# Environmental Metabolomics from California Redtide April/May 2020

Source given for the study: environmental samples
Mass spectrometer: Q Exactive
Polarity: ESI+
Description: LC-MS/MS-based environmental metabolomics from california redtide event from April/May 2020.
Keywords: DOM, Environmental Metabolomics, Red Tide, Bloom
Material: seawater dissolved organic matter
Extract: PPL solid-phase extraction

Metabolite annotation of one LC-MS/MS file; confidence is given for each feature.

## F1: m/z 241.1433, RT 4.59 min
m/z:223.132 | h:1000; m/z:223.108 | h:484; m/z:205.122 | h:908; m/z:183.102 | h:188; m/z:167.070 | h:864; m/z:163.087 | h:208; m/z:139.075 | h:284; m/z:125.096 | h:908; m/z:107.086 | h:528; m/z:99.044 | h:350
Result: C13H21O4+; most likely C13H20O4 as [M+H]+. No structure assigned. Estimated probability 0.80.

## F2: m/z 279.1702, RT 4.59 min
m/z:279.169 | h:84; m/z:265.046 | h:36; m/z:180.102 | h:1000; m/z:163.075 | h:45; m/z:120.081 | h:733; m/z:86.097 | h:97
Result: C15H23N2O3+; most likely C15H22N2O3 as [M+H]+. No structure assigned. Class: Carboxylic acids and derivatives. Estimated probability 0.95.
Chance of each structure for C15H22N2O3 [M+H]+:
COC(=O)C(Cc1ccccc1)NC(=O)C(N)C(C)C, p=19%
something else, p=81%

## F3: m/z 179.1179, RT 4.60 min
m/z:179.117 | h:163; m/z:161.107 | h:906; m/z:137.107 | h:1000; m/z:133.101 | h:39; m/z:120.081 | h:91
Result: Composition C10H15N2O+; not identified further. Class: Benzene and substituted derivatives. Estimated probability 1.00.

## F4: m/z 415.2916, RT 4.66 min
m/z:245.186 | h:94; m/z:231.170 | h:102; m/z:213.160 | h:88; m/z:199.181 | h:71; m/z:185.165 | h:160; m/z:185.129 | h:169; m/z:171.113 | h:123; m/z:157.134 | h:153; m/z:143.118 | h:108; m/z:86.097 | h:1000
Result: C20H39N4O5+; most likely C20H38N4O5 as [M+H]+. No structure assigned. Estimated probability 0.97.

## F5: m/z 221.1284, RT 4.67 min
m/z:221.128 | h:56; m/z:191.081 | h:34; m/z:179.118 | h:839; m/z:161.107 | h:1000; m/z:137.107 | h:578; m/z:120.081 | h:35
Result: Composition C12H17N2O2+; not identified further. Class: Benzene and substituted derivatives. Estimated probability 1.00.

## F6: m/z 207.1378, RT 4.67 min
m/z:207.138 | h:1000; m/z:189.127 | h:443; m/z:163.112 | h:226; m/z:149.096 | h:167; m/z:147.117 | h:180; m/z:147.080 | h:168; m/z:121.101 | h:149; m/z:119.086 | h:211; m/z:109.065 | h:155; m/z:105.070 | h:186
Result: C13H19O2+; most likely C13H18O2 as [M+H]+. No structure assigned. Estimated probability 0.77.

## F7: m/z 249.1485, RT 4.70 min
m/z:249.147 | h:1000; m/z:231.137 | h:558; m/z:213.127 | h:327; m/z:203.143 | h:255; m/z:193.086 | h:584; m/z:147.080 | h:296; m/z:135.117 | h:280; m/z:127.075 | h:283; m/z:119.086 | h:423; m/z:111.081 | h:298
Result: Level 4: C15H20O3 | [M+H]+.

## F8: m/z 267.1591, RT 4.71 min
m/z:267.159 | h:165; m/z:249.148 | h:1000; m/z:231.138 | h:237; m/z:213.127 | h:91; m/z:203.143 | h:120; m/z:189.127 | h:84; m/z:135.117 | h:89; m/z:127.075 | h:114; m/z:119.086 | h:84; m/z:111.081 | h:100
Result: Composition C15H23O4+; not identified further. Class: Prenol lipids. Estimated probability 1.00.

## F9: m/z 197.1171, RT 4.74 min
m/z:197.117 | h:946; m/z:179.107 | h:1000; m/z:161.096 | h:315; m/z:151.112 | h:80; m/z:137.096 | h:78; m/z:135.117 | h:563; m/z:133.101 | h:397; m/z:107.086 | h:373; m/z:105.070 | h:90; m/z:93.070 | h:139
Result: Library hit: Loliolide; C11H16O3; [M+H]+; CC1(C)CC(O)CC2(C)OC(=O)C=C12. Belongs to Organoheterocyclic compounds / Benzofurans.

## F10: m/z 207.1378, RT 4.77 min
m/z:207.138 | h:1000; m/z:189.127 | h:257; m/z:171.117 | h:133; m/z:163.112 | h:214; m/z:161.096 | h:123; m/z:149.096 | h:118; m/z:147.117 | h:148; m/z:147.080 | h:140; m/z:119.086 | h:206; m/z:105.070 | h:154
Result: Composition C13H19O2+; not identified further. Estimated probability 1.00.

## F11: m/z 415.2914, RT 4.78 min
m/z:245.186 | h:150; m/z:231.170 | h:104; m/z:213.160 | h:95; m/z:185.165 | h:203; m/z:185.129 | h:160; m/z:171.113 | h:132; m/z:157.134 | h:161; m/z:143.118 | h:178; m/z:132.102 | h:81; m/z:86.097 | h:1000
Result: C20H39N4O5+; most likely C20H38N4O5 as [M+H]+. No structure assigned. Estimated probability 0.97.

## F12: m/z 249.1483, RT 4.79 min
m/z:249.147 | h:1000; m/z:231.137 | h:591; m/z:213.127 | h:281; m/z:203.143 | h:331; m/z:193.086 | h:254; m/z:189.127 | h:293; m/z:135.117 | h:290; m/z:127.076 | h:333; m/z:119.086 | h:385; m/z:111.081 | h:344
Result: C15H20O3, [M+H]+: parthenolide or an isomer (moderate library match). C12(C)CCC=C(C)CCC3C(=C)C(=O)OC3C1O2 Alternative with the same formula: Terrecyclic Acid (C=C1C(=O)CC2C3CCC(C(=O)O)C12CC3(C)C). (Lipids and lipid-like molecules / Prenol lipids)

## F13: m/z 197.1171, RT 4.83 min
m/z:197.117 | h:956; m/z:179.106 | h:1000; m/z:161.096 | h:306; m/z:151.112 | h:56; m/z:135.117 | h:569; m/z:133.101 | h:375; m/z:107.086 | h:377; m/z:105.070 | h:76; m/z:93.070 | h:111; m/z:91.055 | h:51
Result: [M+H]+ of Loliolide (C11H16O3); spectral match. CC1(C)CC(O)CC2(C)OC(=O)C=C12. Class: Organoheterocyclic compounds / Benzofurans.

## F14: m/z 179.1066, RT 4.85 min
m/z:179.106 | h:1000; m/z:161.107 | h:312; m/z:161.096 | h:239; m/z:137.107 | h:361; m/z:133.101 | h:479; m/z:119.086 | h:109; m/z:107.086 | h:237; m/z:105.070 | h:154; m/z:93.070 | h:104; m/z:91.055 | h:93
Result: Composition C11H15O2+; not identified further. Estimated probability 1.00.
Chance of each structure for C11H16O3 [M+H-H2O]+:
Loliolide, CC1(C)CC(O)CC2(C)OC(=O)C=C12, p=12%
something else, p=88%

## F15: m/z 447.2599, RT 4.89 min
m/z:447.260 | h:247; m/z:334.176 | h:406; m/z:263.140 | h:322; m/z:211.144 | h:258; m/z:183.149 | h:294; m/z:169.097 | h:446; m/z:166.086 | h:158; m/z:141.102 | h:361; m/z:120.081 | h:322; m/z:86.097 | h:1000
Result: C23H35N4O5+; most likely C23H34N4O5 as [M+H]+. No structure assigned. Class: Polypeptides. Estimated probability 0.94.
Chance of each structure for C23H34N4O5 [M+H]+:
CC(C)CC(N)C(=O)N1CCCC1C(=O)NC(C)C(=O)NC(Cc1ccccc1)C(=O)O (in silico), p=6%
CCC(C)C(N)C(=O)N1CCCC1C(=O)NC(C)C(=O)NC(Cc1ccccc1)C(=O)O (in silico), p=4%
something else, p=90%

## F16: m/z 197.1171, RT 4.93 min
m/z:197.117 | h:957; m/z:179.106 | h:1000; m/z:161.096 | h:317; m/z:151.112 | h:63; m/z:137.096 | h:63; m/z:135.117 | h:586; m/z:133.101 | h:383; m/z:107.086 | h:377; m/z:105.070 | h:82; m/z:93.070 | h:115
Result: [M+H]+, C11H16O3, C1=C2C(C)(C)CC(O)CC2(C)OC1=O, Loliolide [level 2]. Class: Organoheterocyclic compounds > Benzofurans.

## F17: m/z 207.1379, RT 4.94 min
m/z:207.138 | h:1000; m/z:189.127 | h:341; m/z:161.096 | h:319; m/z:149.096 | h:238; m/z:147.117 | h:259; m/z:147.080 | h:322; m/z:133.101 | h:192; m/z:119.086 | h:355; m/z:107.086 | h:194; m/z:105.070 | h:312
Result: Composition C13H19O2+; not identified further. Estimated probability 1.00.

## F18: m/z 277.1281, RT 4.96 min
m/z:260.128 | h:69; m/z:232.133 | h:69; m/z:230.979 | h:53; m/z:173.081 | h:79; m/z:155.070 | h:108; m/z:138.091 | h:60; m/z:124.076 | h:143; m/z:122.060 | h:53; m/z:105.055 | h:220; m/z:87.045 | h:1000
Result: C12H21O7+; most likely C12H20O7 as [M+H]+. No structure assigned. Estimated probability 0.90.
Chance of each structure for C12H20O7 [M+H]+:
3R-[3R-(3R-Hydroxybutyryloxy)-butyryloxy)buteric acid, CC(O)CC(=O)OC(C)CC(=O)OC(C)CC(=O)O, p=53%
something else, p=47%

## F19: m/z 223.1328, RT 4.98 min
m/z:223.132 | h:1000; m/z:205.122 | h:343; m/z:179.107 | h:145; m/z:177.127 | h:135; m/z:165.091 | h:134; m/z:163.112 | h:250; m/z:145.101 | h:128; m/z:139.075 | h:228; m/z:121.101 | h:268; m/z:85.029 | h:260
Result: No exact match. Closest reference: 2-(6-hydroxy-6-methyloctyl)-2H-furan-5-one, CCC(C)(O)CCCCCC1C=CC(=O)O1 ([M+H-H2O]+ 209.1536), shifted by +13.9793 (+O -H2). (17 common, 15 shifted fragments) That gives C13H19O3+. The scaffold is a hypothesis.

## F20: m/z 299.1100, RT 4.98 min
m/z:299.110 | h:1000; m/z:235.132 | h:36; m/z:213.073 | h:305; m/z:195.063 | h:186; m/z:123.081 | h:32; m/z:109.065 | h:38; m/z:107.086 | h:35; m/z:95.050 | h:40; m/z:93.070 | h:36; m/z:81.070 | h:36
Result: C12H20NaO7+; most likely C12H20O7 as [M+Na]+. No structure assigned. Estimated probability 0.96.
Chance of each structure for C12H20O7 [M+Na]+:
3R-[3R-(3R-Hydroxybutyryloxy)-butyryloxy)buteric acid, CC(O)CC(=O)OC(C)CC(=O)OC(C)CC(=O)O, p=49%
something else, p=51%

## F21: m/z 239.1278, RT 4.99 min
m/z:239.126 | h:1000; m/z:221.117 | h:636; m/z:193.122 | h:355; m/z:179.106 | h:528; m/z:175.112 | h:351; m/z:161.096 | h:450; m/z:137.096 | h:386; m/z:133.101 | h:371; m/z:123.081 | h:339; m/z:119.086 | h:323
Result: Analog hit: artemisinin | CC1CCC2C(C)C(=O)OC3OC4(C)CCC1C32OO4 | [M+H-H2O]+ | delta -26.0157 | -C2H2. 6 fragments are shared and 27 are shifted. That gives C13H19O4+. The scaffold is a hypothesis.

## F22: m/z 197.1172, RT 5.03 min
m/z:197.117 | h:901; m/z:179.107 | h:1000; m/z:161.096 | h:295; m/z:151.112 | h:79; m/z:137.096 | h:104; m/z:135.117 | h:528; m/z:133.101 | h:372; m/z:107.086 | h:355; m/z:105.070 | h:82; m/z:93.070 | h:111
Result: Neutral formula C11H16O3 ([M+H]+); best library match Loliolide, SMILES CC1(C)CC(O)CC2(C)OC(=O)C=C12. Class: Benzofurans.

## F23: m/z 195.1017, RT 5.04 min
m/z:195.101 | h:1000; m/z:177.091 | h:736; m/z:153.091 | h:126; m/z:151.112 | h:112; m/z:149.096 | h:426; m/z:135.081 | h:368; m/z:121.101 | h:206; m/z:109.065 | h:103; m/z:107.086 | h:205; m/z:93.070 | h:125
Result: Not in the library, but it fragments like Terrecyclic Acid (C=C1C(=O)CC2C3CCC(C(=O)O)C12CC3(C)C) offset by -54.0470 = -C4H6. (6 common, 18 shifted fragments) That gives C11H14O3 ([M+H]+). The formula is firmer than the structure.

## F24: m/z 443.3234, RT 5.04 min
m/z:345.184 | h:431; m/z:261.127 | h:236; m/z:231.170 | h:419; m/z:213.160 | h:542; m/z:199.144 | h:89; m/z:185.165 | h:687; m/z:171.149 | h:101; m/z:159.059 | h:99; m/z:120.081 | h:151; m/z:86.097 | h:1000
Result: C22H43N4O5+; most likely C22H42N4O5 as [M+H]+. No structure assigned. Estimated probability 0.95.

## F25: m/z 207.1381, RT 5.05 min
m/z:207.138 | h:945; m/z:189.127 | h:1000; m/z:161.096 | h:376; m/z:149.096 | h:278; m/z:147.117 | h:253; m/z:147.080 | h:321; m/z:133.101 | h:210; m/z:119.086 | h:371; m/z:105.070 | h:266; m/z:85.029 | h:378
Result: Composition C13H19O2+; not identified further. Estimated probability 0.99.

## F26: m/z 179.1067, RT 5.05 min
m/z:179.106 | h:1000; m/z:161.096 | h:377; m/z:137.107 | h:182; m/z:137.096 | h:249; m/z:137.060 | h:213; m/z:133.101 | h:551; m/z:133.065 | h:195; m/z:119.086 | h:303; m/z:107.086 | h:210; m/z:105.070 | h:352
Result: Composition C11H15O2+; not identified further. Estimated probability 1.00.

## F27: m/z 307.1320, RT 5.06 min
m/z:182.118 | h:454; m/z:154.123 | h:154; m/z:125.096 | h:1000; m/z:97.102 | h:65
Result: C12H23N2O5S+; most likely C12H22N2O5S as [M+H]+. No structure assigned. Class: Carboxylic acids and derivatives. Estimated probability 0.98.
Chance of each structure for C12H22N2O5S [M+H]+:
CCCCCC=CC(=O)NCC(=O)NCCS(=O)(=O)O (in silico), p=18%
something else, p=82%

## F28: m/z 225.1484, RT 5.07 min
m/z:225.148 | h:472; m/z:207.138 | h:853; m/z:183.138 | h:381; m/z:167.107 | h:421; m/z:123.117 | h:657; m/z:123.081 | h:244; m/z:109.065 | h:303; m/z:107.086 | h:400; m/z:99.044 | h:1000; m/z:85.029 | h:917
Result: Composition C13H21O3+; not identified further. Estimated probability 1.00.

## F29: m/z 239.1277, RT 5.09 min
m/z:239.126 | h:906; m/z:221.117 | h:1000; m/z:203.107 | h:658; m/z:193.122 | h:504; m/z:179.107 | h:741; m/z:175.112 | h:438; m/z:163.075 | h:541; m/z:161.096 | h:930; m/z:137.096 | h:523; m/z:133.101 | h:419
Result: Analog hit: artemisinin | CC1CCC2C(C)C(=O)OC3OC4(C)CCC1C32OO4 | [M+H-H2O]+ | delta -26.0157 | -C2H2. 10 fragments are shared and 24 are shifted. Ion formula C13H19O4+. The formula is firmer than the structure.

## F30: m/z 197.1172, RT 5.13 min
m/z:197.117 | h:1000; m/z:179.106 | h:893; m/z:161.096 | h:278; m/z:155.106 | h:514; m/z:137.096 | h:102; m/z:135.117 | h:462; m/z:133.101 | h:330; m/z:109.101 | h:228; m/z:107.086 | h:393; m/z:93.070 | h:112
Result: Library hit: Loliolide; C11H16O3; [M+H]+; CC1(C)CC(O)CC2(C)OC(=O)C=C12. A positional isomer or stereoisomer could give the same spectrum. Belongs to Organoheterocyclic compounds / Benzofurans.

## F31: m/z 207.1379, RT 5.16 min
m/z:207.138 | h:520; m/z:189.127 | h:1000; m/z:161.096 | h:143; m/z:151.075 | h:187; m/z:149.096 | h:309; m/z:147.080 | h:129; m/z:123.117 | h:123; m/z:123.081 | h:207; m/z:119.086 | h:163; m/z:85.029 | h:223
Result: Composition C13H19O2+; not identified further. Estimated probability 0.99.

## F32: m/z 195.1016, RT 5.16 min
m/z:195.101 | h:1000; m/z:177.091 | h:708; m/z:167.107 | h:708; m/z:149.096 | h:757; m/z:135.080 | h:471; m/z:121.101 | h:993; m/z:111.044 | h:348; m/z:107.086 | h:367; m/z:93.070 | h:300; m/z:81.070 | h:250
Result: Composition C11H15O3+; not identified further. Estimated probability 1.00.

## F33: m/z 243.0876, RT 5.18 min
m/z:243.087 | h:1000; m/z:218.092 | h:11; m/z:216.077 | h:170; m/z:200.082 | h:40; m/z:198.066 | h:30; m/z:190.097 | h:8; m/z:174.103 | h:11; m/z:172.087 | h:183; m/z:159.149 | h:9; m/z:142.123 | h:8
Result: [M+H]+, C12H10N4O2, Cc1cc2nc3[nH]c(=O)[nH]c(=O)c3nc2cc1C, lumichrome [level 2] Regioisomers cannot be ruled out by MS2. (Organoheterocyclic compounds > Pteridines and derivatives)

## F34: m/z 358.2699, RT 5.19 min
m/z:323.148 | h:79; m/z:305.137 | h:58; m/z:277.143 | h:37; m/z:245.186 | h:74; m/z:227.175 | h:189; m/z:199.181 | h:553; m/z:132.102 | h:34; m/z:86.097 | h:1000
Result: C18H36N3O4+; most likely C18H35N3O4 as [M+H]+. No structure assigned. Estimated probability 0.97.

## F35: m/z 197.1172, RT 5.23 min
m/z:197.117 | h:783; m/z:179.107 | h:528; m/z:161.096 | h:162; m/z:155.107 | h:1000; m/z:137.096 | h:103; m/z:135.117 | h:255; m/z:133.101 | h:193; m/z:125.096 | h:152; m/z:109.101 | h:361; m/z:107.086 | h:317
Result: Composition C11H17O3+; not identified further. Estimated probability 1.00.

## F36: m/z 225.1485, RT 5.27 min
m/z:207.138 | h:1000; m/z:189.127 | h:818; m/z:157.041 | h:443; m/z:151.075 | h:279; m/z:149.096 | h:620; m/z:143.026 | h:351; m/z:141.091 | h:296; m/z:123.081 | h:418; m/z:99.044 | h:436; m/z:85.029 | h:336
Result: Composition C13H21O3+; not identified further. Estimated probability 1.00.

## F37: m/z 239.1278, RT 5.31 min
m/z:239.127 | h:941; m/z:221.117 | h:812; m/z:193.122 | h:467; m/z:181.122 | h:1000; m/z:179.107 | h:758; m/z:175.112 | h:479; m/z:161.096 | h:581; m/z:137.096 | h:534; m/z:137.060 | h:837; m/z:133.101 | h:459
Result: C13H19O4+; most likely C13H18O4 as [M+H]+. No structure assigned. Estimated probability 0.82.

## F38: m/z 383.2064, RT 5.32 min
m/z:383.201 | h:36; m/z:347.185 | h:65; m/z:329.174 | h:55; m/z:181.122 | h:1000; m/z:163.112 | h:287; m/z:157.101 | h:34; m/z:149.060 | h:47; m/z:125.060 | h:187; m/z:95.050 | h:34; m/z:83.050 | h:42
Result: Best ion formula, uncertain: C20H31O7+. Estimated probability 0.81.
